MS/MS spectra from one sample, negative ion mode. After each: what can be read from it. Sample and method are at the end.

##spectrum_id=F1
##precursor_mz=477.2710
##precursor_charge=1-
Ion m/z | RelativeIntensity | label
59.014 | 100 | C2H3O2-
71.014 | 8 | C3H3O2-
85.030 | 3 | 
89.024 | 3 | 
101.025 | 4 | C4H5O3-
113.025 | 4 | 
161.046 | 6 | C6H9O5-
417.250 | 9 | C21H37O8- loss of C2H4O2
Result: Composition C23H41O10-; not identified further. Class: Prenol lipids. CE 27.5.

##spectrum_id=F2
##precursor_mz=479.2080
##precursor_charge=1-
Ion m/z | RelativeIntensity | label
59.014 | 6 | C2H3O2-
133.066 | 6 | C9H9O-
159.045 | 22 | C10H7O2-
173.098 | 8 | C12H13O-
185.097 | 13 | C13H13O-
211.134 | 53 | C12H19O3-
229.087 | 20 | C14H13O3-
257.082 | 6 | C15H13O4-
275.144 | 5 | C20H19O-
319.134 | 9 | C21H19O3-
319.207 | 31 | C23H27O-
345.223 | 10 | C25H29O-
361.216 | 5 | 
373.218 | 24 | C26H29O2-
389.212 | 100 | C26H29O3- loss of C2H2O4
390.217 | 10 | 
417.207 | 97 | C27H29O4- loss of CH2O3
418.210 | 9 | 
435.218 | 24 | C27H31O5- loss of CO2
461.197 | 89 | C28H29O6- loss of H2O
462.202 | 15 | 
479.209 | 6 | precursor
Result: Ion C28H31O7-, likely [M-H]- of C28H32O7; structure open. CE 27.5.
Ranked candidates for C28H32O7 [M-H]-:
Cohaerin D, CCCCCCC(C)C(=O)C1=C2C3=COC(C4=C(C)CC(O)CC4=O)=CC3=CC(=O)C2(C)OC1=O: 0.21
CC1=C(C)C2(OC1=O)C(=O)C(CO)=C1CCC3C4CC5OC56CC=CC(=O)C6(C)C4CC2(O)C13C: 0.14
not listed: 0.65

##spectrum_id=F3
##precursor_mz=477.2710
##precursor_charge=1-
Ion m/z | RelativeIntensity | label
59.014 | 100 | C2H3O2-
71.014 | 5 | C3H3O2-
101.025 | 3 | 
417.248 | 4 | 
Result: Composition C23H41O10-; not identified further. Class: Prenol lipids. CE 27.5.

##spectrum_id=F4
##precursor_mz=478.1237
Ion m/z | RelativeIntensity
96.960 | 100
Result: No annotation. CE 27.5.

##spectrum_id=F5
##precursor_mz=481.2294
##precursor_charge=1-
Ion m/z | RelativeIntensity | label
59.014 | 100 | C2H3O2-
71.014 | 14 | C3H3O2-
89.025 | 22 | C3H5O3-
96.960 | 50 | 
101.024 | 8 | C4H5O3-
113.025 | 7 | C5H5O3-
119.035 | 9 | C4H7O4-
149.046 | 5 | C5H9O5-
161.046 | 3 | 
164.072 | 3 | 
179.056 | 8 | C6H11O6-
Result: Composition C21H37O12-; not identified further. CE 27.5.

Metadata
Organism listed for the study: Amorpha fruticosa
Instrument: Q Exactive
Study: Reference metabolome of Amorpha fruticosa, several tissues, redundant spectra removed
